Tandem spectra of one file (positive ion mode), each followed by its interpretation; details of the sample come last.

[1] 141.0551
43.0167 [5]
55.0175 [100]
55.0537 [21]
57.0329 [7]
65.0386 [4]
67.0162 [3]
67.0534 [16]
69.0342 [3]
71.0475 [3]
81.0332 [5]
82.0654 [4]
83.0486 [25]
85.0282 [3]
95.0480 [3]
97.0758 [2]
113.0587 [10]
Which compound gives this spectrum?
Ion formula C7H9O3+; adduct and structure open. RT = 1.3 min.
Fragment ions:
- 113.0587 C6H9O2+ loss of CO
- 83.0486 C5H7O+ loss of C2H2O2
- 81.0332 C5H5O+ loss of C2H4O2
- 67.0534 C5H7+ loss of C2H2O3
- 57.0329 C3H5O+ loss of C4H4O2
- 55.0537 C4H7+ loss of C3H2O3
- 55.0175 C3H3O+ loss of C4H6O2
- 43.0167 C2H3O+ loss of C5H6O2

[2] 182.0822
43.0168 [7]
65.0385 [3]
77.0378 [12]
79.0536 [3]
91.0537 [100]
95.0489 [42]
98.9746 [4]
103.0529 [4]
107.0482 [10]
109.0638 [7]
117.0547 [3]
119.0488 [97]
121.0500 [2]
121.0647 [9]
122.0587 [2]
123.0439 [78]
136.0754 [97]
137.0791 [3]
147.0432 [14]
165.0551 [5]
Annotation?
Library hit: Tyrosine; C9H11NO3; [M+H]+; NC(Cc1ccc(O)cc1)C(=O)O. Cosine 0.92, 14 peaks. RT = 1.3 min.
Fragment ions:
- 165.0551 C9H9O3+ loss of NH3
- 147.0432 C9H7O2+ loss of H2O + NH3
- 136.0754 C8H10NO+ tyrosine immonium
- 123.0439 C7H7O2+ loss of C2H5NO
- 121.0647 C8H9O+ loss of CH3NO2
- 119.0488 C8H7O+ loss of CH5NO2
- 117.0547 C5H9O3+ loss of C4H3N
- 109.0638 C7H9O+ from *Cc1ccc(O)cc1
- 107.0482 C7H7O+ hydroxybenzyl
- 103.0529 C8H7+ loss of CH5NO3
- 95.0489 C6H7O+ from *c1ccc(O)cc1
- 91.0537 C7H7+ benzyl/tropylium
- 77.0378 C6H5+ phenyl
- 65.0385 C5H5+

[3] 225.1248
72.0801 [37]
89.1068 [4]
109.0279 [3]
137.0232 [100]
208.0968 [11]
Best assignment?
C11H17N2O3+; most likely C11H16N2O3 as [M+H]+. No structure assigned. RT = 1.3 min.
Fragment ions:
- 208.0968 C11H14NO3+ loss of NH3
- 137.0232 C7H5O3+ loss of C4H12N2
- 89.1068 C4H13N2+
- 72.0801 C4H10N+
Candidates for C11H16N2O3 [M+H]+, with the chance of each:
- N-(4-aminobutyl)-2,5-dihydroxybenzamide, NCCCCNC(=O)c1cc(O)ccc1O: 0.46
- Aminochelin, NCCCCNC(=O)c1cccc(O)c1O: 0.10
- N-(1-aminobutyl)-2,3-dihydroxybenzamide, CCCC(N)NC(=O)c1cccc(O)c1O: 0.07
- none of these: 0.37

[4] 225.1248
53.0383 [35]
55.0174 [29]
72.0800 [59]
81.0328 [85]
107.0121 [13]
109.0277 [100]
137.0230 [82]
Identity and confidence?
C11H17N2O3+; most likely C11H16N2O3 as [M+H]+. No structure assigned. Class: Benzene and substituted derivatives. RT = 1.3 min.
Fragment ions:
- 137.0230 C7H5O3+ loss of C4H12N2
- 109.0277 C6H5O2+
- 81.0328 C5H5O+
- 72.0800 C4H10N+
- 55.0174 C3H3O+
- 53.0383 C4H5+
Candidates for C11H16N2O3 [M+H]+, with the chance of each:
- N-(4-aminobutyl)-2,5-dihydroxybenzamide, NCCCCNC(=O)c1cc(O)ccc1O: 0.17
- Aminochelin, NCCCCNC(=O)c1cccc(O)c1O: 0.13
- N-(1-aminobutyl)-2,3-dihydroxybenzamide, CCCC(N)NC(=O)c1cccc(O)c1O: 0.03
- none of these: 0.67

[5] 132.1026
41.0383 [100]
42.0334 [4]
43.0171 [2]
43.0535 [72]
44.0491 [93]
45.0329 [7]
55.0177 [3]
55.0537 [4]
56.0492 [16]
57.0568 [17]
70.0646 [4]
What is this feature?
C6H14NO2+; most likely C6H13NO2 as [M+H]+. No structure assigned. RT = 1.3 min.
Fragment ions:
- 56.0492 C3H6N+ loss of C3H8O2
- 55.0537 C4H7+ loss of C2H7NO2
- 45.0329 C2H5O+ loss of C4H9NO
- 44.0491 C2H6N+ loss of C4H8O2
- 43.0535 C3H7+ loss of C3H7NO2
- 42.0334 C2H4N+ loss of C4H10O2
- 41.0383 C3H5+ loss of C3H9NO2
Candidates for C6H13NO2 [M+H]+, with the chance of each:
- Leucine, CC(C)CC(N)C(=O)O: 0.40
- Isoleucine, CCC(C)C(N)C(=O)O: 0.20
- none of these: 0.40

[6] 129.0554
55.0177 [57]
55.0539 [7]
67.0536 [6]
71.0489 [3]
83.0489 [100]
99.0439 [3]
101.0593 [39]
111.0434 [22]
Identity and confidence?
C6H9O3+; most likely C6H8O3 as [M+H]+. No structure assigned. RT = 1.3 min.
Fragment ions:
- 111.0434 C6H7O2+ loss of H2O
- 101.0593 C5H9O2+ loss of CO
- 83.0489 C5H7O+ loss of CH2O2
- 67.0536 C5H7+ loss of CH2O3
- 55.0539 C4H7+ loss of C2H2O3
- 55.0177 C3H3O+ loss of C3H6O2
Candidates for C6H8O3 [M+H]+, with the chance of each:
- oxepane-2,5-dione, O=C1CCOC(=O)CC1: 0.26
- 1-(dioxolan-4-yl)prop-2-en-1-one, C=CC(=O)C1COOC1: 0.11
- 2,3-dihydroxycyclohex-2-en-1-one, O=C1CCCC(O)=C1O: 0.04
- none of these: 0.59

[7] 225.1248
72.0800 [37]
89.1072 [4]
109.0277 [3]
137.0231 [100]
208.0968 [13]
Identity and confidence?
C11H17N2O3+; most likely C11H16N2O3 as [M+H]+. No structure assigned. RT = 1.3 min.
Fragment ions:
- 208.0968 C11H14NO3+ loss of NH3
- 137.0231 C7H5O3+ loss of C4H12N2
- 89.1072 C4H13N2+
- 72.0800 C4H10N+
Candidates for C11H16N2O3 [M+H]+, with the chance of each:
- N-(4-aminobutyl)-2,5-dihydroxybenzamide, NCCCCNC(=O)c1cc(O)ccc1O: 0.46
- Aminochelin, NCCCCNC(=O)c1cccc(O)c1O: 0.10
- N-(1-aminobutyl)-2,3-dihydroxybenzamide, CCCC(N)NC(=O)c1cccc(O)c1O: 0.07
- none of these: 0.37

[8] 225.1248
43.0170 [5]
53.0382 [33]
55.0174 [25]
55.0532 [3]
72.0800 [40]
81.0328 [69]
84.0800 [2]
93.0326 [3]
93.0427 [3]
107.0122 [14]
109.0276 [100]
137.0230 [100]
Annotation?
C11H17N2O3+; most likely C11H16N2O3 as [M+H]+. No structure assigned. RT = 1.3 min.
Fragment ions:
- 137.0230 C7H5O3+ loss of C4H12N2
- 109.0276 C6H5O2+
- 81.0328 C5H5O+
- 72.0800 C4H10N+
- 55.0174 C3H3O+
- 53.0382 C4H5+
- 43.0170 C2H3O+
Candidates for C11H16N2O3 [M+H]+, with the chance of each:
- N-(4-aminobutyl)-2,5-dihydroxybenzamide, NCCCCNC(=O)c1cc(O)ccc1O: 0.17
- Aminochelin, NCCCCNC(=O)c1cccc(O)c1O: 0.13
- N-(1-aminobutyl)-2,3-dihydroxybenzamide, CCCC(N)NC(=O)c1cccc(O)c1O: 0.03
- none of these: 0.67

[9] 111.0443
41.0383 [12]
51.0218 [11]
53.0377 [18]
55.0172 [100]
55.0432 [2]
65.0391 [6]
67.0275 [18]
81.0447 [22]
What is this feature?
Ion formula C6H7O2+; adduct and structure open. RT = 1.3 min.
Fragment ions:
- 65.0391 C5H5+ loss of CH2O2
- 55.0172 C3H3O+ loss of C3H4O
- 53.0377 C4H5+ loss of C2H2O2
- 51.0218 C4H3+ loss of C2H4O2
- 41.0383 C3H5+ loss of C3H2O2

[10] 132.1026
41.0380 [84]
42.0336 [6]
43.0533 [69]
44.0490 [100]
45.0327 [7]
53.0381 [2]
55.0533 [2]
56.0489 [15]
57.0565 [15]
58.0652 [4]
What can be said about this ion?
C6H14NO2+; most likely C6H13NO2 as [M+H]+. No structure assigned. RT = 1.4 min.
Fragment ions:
- 56.0489 C3H6N+ loss of C3H8O2
- 45.0327 C2H5O+ loss of C4H9NO
- 44.0490 C2H6N+ loss of C4H8O2
- 43.0533 C3H7+ loss of C3H7NO2
- 42.0336 C2H4N+ loss of C4H10O2
- 41.0380 C3H5+ loss of C3H9NO2
Candidates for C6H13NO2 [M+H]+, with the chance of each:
- Leucine, CC(C)CC(N)C(=O)O: 0.40
- Isoleucine, CCC(C)C(N)C(=O)O: 0.20
- none of these: 0.40

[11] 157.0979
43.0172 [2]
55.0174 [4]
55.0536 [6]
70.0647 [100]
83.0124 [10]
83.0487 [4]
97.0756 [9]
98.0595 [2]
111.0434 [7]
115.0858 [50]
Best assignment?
C7H13N2O2+; most likely C7H12N2O2 as [M+H]+. No structure assigned. RT = 1.4 min.
Fragment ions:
- 115.0858 C5H11N2O+ loss of C2H2O
- 111.0434 C6H7O2+ loss of CH6N2
- 97.0756 C5H9N2+ loss of C2H4O2
- 83.0124 C4H3O2+ loss of C3H10N2
- 70.0647 C4H8N+ loss of C3H5NO2
- 55.0536 C4H7+
Candidates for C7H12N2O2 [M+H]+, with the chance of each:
- CC(=O)NC1CCCNC1=O: 0.42
- N-(1-formylpyrrolidin-2-yl)acetamide, CC(=O)NC1CCCN1C=O: 0.07
- none of these: 0.51

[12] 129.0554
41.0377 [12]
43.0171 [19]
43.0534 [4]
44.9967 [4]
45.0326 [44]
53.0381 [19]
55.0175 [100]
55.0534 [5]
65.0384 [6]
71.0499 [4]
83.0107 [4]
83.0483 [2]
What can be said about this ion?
Ion formula C6H9O3+; adduct and structure open. RT = 1.4 min.
Fragment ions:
- 71.0499 C4H7O+ loss of C2H2O2
- 65.0384 C5H5+ loss of CH2O2 + H2O
- 55.0534 C4H7+ loss of C2H2O3
- 55.0175 C3H3O+ loss of C3H6O2
- 53.0381 C4H5+ loss of C2H4O3
- 45.0326 C2H5O+ loss of C4H4O2
- 43.0171 C2H3O+ loss of C4H6O2
- 41.0377 C3H5+ loss of C3H4O3

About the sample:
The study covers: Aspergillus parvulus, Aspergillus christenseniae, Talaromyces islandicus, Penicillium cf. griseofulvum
MS platform: 6545 Q-TOF LC/MS
Study: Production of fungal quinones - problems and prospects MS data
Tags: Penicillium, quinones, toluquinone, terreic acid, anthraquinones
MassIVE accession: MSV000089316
